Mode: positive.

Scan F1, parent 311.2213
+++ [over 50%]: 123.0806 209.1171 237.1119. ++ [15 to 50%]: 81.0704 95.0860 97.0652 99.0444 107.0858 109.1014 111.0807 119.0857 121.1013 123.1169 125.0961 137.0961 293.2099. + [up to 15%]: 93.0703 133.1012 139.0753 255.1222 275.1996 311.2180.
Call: Composition C18H31O4+; not identified further. Retention 549 s.
Peak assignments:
  209.1171 C12H17O3+
  139.0753 C8H11O2+
  125.0961 C8H13O+
  119.0857 C9H11+
  111.0807 C7H11O+
  109.1014 C8H13+
  107.0858 C8H11+
  99.0444 C5H7O2+
  97.0652 C6H9O+
  95.0860 C7H11+
  93.0703 C7H9+
  81.0704 C6H9+

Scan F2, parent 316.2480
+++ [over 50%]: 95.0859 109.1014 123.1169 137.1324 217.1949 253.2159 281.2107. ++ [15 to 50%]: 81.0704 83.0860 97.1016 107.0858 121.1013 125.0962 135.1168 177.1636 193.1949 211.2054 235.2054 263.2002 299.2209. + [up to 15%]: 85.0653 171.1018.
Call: Ion C17H34NO4+, likely [M+NH4]+ of C17H30O4; structure open. Retention 555 s.
Peak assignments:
  253.2159 C16H29O2+ (CH5NO2 lost)
  235.2054 C16H27O+ (CH7NO3 lost)
  217.1949 C16H25+ (CH9NO4 lost)
  211.2054 C14H27O+
  193.1949 C14H25+
  171.1018 C9H15O3+
  137.1324 C10H17+
  125.0962 C8H13O+
  109.1014 C8H13+
  107.0858 C8H11+
  97.1016 C7H13+
  95.0859 C7H11+
  85.0653 C5H9O+
  83.0860 C6H11+
  81.0704 C6H9+

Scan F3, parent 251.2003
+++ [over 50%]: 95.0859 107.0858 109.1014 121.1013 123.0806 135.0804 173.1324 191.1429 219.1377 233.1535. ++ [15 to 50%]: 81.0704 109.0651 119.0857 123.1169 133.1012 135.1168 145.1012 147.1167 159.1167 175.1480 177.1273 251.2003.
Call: Composition C16H27O2+; not identified further. Retention 556 s.
Peak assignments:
  251.2003 precursor
  191.1429 C13H19O+ (C3H8O lost)
  177.1273 C12H17O+ (C4H10O lost)
  175.1480 C13H19+ (C3H8O2 lost)
  173.1324 C13H17+ (C3H10O2 lost)
  119.0857 C9H11+
  109.1014 C8H13+
  109.0651 C7H9O+
  107.0858 C8H11+
  95.0859 C7H11+
  81.0704 C6H9+

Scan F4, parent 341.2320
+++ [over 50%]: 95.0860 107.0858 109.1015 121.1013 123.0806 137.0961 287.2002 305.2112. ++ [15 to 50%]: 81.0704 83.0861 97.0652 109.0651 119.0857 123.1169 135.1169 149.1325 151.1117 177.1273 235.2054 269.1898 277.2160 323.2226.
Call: Composition C19H33O5+; not identified further. Retention 557 s.
Peak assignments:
  323.2226 C19H31O4+ (H2O lost)
  305.2112 C19H29O3+ (2 H2O lost)
  277.2160 C18H29O2+ (CH2O2 + H2O lost)
  269.1898 C19H25O+ (H8O4 lost)
  235.2054 C16H27O+
  177.1273 C12H17O+
  151.1117 C10H15O+
  149.1325 C11H17+
  119.0857 C9H11+
  109.1015 C8H13+
  109.0651 C7H9O+
  107.0858 C8H11+
  97.0652 C6H9O+
  95.0860 C7H11+
  83.0861 C6H11+
  81.0704 C6H9+

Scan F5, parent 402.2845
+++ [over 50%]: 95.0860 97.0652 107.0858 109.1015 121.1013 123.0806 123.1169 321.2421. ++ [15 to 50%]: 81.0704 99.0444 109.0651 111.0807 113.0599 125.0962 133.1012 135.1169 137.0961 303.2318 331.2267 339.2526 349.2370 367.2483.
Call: Composition C21H40NO6+; not identified further. Retention 559 s.
Peak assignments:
  367.2483 C21H35O5+ (H2O + NH3 lost)
  331.2267 C21H31O3+ (H9NO3 lost)
  303.2318 C20H31O2+ (CH9NO4 lost)
  125.0962 C8H13O+
  113.0599 C6H9O2+
  111.0807 C7H11O+
  109.1015 C8H13+
  109.0651 C7H9O+
  107.0858 C8H11+
  99.0444 C5H7O2+
  97.0652 C6H9O+
  95.0860 C7H11+
  81.0704 C6H9+

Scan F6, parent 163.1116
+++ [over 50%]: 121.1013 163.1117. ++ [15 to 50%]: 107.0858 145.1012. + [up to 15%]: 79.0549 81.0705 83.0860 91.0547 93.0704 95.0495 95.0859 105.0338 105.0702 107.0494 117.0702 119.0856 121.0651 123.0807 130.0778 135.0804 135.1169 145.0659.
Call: Composition C11H15O+; not identified further. Retention 559 s.
Peak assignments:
  163.1117 precursor
  145.1012 C11H13+ (H2O lost)
  119.0856 C9H11+ (C2H4O lost)
  117.0702 C9H9+ (C2H6O lost)
  107.0858 C8H11+ (C3H4O lost)
  105.0702 C8H9+ (C3H6O lost)
  105.0338 C7H5O+ (C4H10 lost)
  95.0859 C7H11+ (C4H4O lost)
  93.0704 C7H9+ (C4H6O lost)
  91.0547 C7H7+ (C4H8O lost)
  81.0705 C6H9+ (C5H6O lost)
  79.0549 C6H7+ (C5H8O lost)

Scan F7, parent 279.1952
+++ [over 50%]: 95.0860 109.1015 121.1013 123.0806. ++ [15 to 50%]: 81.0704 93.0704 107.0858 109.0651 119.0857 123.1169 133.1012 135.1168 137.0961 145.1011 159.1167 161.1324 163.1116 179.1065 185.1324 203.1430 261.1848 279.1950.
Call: Composition C17H27O3+; not identified further. Retention 560 s.
Peak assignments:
  279.1950 precursor
  261.1848 C17H25O2+ (H2O lost)
  203.1430 C14H19O+ (C3H8O2 lost)
  185.1324 C14H17+ (C3H10O3 lost)
  179.1065 C11H15O2+
  163.1116 C11H15O+
  161.1324 C12H17+
  159.1167 C12H15+
  145.1011 C11H13+
  119.0857 C9H11+
  109.1015 C8H13+
  109.0651 C7H9O+
  107.0858 C8H11+
  95.0860 C7H11+
  93.0704 C7H9+
  81.0704 C6H9+

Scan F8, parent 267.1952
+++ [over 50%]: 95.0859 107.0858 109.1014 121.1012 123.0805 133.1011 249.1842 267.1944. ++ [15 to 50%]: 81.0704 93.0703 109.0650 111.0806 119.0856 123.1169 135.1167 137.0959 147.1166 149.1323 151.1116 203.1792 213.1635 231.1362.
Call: No confident match or formula. Retention 561 s.

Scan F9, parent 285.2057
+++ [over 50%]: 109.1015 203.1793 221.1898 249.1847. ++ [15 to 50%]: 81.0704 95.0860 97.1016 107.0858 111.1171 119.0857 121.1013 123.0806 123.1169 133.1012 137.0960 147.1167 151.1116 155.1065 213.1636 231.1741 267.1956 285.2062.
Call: Composition C16H29O4+; not identified further. Retention 562 s.
Peak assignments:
  285.2062 precursor
  267.1956 C16H27O3+ (H2O lost)
  249.1847 C16H25O2+ (2 H2O lost)
  231.1741 C16H23O+ (3 H2O lost)
  221.1898 C15H25O+ (CH2O2 + H2O lost)
  213.1636 C16H21+ (H8O4 lost)
  203.1793 C15H23+ (CH6O4 lost)
  155.1065 C9H15O2+
  151.1116 C10H15O+
  119.0857 C9H11+
  111.1171 C8H15+
  109.1015 C8H13+
  107.0858 C8H11+
  97.1016 C7H13+
  95.0860 C7H11+
  81.0704 C6H9+

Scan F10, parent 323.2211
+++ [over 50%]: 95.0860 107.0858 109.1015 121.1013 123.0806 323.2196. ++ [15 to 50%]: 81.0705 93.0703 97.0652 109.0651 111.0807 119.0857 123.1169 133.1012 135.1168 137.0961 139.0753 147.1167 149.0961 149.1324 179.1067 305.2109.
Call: Level 3: related to the [M+H]+ ion of 6-Oxocativic acid, CC1=CC(=O)C2C(C)(C)CCCC2(C)C1CCC(C)CC(=O)O, with +O -CH2 (+1.9793 Da). 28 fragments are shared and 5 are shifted. That gives C19H30O4 ([M+H]+). The scaffold is a hypothesis. Retention 562 s.
Peak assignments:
  323.2196 precursor
  305.2109 C19H29O3+ (H2O lost)
  179.1067 C11H15O2+
  149.1324 C11H17+
  139.0753 C8H11O2+
  119.0857 C9H11+
  111.0807 C7H11O+
  109.1015 C8H13+
  109.0651 C7H9O+
  107.0858 C8H11+
  97.0652 C6H9O+
  95.0860 C7H11+
  93.0703 C7H9+
  81.0705 C6H9+

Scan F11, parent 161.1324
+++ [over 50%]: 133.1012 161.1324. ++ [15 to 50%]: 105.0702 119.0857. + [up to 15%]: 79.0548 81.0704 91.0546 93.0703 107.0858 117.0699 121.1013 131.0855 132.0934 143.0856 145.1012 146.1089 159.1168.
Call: Composition C12H17+; not identified further. Retention 563 s.
Peak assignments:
  161.1324 precursor
  131.0855 C10H11+ (C2H6 lost)
  119.0857 C9H11+ (C3H6 lost)
  107.0858 C8H11+ (C4H6 lost)
  105.0702 C8H9+ (C4H8 lost)
  91.0546 C7H7+ (C5H10 lost)

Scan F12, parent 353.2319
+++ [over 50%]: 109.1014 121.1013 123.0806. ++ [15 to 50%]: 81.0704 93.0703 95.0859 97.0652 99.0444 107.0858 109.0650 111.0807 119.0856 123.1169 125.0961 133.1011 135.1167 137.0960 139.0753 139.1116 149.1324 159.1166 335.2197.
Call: Ion C20H33O5+, likely [M+H]+ of C20H32O5; structure open. Retention 564 s.
Peak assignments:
  159.1166 C12H15+
  149.1324 C11H17+
  139.1116 C9H15O+
  139.0753 C8H11O2+
  125.0961 C8H13O+
  119.0856 C9H11+
  111.0807 C7H11O+
  109.1014 C8H13+
  109.0650 C7H9O+
  107.0858 C8H11+
  99.0444 C5H7O2+
  97.0652 C6H9O+
  95.0859 C7H11+
  93.0703 C7H9+
  81.0704 C6H9+

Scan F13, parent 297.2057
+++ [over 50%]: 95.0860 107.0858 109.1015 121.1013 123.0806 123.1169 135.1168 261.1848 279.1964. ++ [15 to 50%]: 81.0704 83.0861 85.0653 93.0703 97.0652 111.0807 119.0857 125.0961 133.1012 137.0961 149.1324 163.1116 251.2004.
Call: Composition C17H29O4+; not identified further. Retention 564 s.
Peak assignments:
  279.1964 C17H27O3+ (H2O lost)
  261.1848 C17H25O2+ (2 H2O lost)
  251.2004 C16H27O2+ (CH2O2 lost)
  163.1116 C11H15O+
  149.1324 C11H17+
  125.0961 C8H13O+
  119.0857 C9H11+
  111.0807 C7H11O+
  109.1015 C8H13+
  107.0858 C8H11+
  97.0652 C6H9O+
  95.0860 C7H11+
  93.0703 C7H9+
  85.0653 C5H9O+
  83.0861 C6H11+
  81.0704 C6H9+

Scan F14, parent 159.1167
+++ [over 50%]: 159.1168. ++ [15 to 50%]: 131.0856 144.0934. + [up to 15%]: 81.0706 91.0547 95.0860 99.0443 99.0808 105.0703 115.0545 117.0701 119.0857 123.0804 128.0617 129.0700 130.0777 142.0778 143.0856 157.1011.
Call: Composition C12H15+; not identified further. Retention 565 s.
Peak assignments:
  159.1168 precursor
  144.0934 C11H12+•
  143.0856 C11H11+ (CH4 lost)
  131.0856 C10H11+ (C2H4 lost)
  129.0700 C10H9+ (C2H6 lost)
  119.0857 C9H11+ (C3H4 lost)
  117.0701 C9H9+ (C3H6 lost)
  115.0545 C9H7+ (C3H8 lost)
  105.0703 C8H9+ (C4H6 lost)
  95.0860 C7H11+ (C5H4 lost)
  91.0547 C7H7+ (C5H8 lost)
  81.0706 C6H9+ (C6H6 lost)

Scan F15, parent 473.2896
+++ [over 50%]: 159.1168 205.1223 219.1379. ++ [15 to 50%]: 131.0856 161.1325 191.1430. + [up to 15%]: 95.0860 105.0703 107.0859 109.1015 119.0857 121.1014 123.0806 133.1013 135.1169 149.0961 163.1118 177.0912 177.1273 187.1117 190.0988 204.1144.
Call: Composition C28H41O6+; not identified further. Retention 566 s.
Peak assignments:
  219.1379 C14H19O2+
  205.1223 C13H17O2+
  191.1430 C13H19O+
  187.1117 C13H15O+
  177.1273 C12H17O+
  177.0912 C11H13O2+
  163.1118 C11H15O+
  161.1325 C12H17+
  159.1168 C12H15+
  131.0856 C10H11+
  119.0857 C9H11+
  109.1015 C8H13+
  107.0859 C8H11+
  105.0703 C8H9+
  95.0860 C7H11+

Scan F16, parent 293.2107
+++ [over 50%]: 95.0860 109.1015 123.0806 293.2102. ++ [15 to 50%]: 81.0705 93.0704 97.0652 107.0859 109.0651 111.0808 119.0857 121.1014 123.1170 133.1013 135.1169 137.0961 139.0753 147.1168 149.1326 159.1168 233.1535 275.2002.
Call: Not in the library, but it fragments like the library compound (CC1=C(CCC(C)CC(=O)O)C2(C)CCCC(C)(C)C2C(=O)C1) offset by -28.0313 = -C2H4. 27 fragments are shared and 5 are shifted. That gives C18H28O3 ([M+H]+). The formula is firmer than the structure. Retention 566 s.
Peak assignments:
  293.2102 precursor
  159.1168 C12H15+
  149.1326 C11H17+
  119.0857 C9H11+
  111.0808 C7H11O+
  109.1015 C8H13+
  109.0651 C7H9O+
  107.0859 C8H11+
  97.0652 C6H9O+
  95.0860 C7H11+
  93.0704 C7H9+
  81.0705 C6H9+

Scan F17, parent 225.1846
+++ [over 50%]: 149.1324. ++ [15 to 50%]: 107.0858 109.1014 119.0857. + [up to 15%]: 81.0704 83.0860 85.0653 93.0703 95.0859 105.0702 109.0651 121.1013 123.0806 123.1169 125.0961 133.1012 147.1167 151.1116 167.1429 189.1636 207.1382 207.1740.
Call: Ion C14H25O2+, likely [M+H]+ of C14H24O2; structure open. Retention 568 s.
Peak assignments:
  189.1636 C14H21+ (2 H2O lost)
  149.1324 C11H17+ (C3H8O2 lost)
  119.0857 C9H11+
  109.1014 C8H13+
  107.0858 C8H11+
  95.0859 C7H11+
  93.0703 C7H9+
  85.0653 C5H9O+
  83.0860 C6H11+
  81.0704 C6H9+

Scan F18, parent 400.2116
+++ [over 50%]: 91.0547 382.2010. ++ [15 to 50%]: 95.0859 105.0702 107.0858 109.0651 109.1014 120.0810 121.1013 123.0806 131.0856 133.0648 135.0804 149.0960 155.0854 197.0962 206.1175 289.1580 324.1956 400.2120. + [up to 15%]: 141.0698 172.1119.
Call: Composition C23H30NO5+; not identified further. Retention 570 s.
Peak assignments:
  400.2120 precursor
  382.2010 C23H28NO4+ (H2O lost)
  206.1175 C12H16NO2+
  197.0962 C14H13O+
  172.1119 C12H14N+
  155.0854 C12H11+
  141.0698 C11H9+
  133.0648 C9H9O+
  131.0856 C10H11+
  120.0810 C8H10N+
  109.1014 C8H13+
  109.0651 C7H9O+
  107.0858 C8H11+
  105.0702 C8H9+
  95.0859 C7H11+
  91.0547 C7H7+

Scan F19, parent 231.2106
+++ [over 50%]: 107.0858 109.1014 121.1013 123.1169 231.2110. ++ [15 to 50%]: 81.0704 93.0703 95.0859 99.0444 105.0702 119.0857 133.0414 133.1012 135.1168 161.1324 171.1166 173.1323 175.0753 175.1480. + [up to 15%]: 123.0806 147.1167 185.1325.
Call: Composition C17H27+; not identified further. Retention 571 s.
Peak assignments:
  231.2110 precursor
  175.1480 C13H19+ (C4H8 lost)
  173.1323 C13H17+ (C4H10 lost)
  161.1324 C12H17+ (C5H10 lost)
  119.0857 C9H11+
  109.1014 C8H13+
  107.0858 C8H11+
  105.0702 C8H9+
  95.0859 C7H11+
  93.0703 C7H9+
  81.0704 C6H9+

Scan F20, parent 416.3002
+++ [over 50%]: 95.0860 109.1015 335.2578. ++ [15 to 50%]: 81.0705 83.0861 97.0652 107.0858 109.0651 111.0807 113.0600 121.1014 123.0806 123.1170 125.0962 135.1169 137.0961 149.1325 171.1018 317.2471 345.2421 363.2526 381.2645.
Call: Ion C22H42NO6+, likely [M+NH4]+ of C22H38O6; structure open. Retention 572 s.
Peak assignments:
  381.2645 C22H37O5+ (H2O + NH3 lost)
  171.1018 C9H15O3+
  149.1325 C11H17+
  125.0962 C8H13O+
  113.0600 C6H9O2+
  111.0807 C7H11O+
  109.1015 C8H13+
  109.0651 C7H9O+
  107.0858 C8H11+
  97.0652 C6H9O+
  95.0860 C7H11+
  83.0861 C6H11+
  81.0705 C6H9+

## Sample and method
Source given for the study: environmental samples
MS platform: Q Exactive
Extract: PPL solid-phase extraction
Material: seawater dissolved organic matter
Project: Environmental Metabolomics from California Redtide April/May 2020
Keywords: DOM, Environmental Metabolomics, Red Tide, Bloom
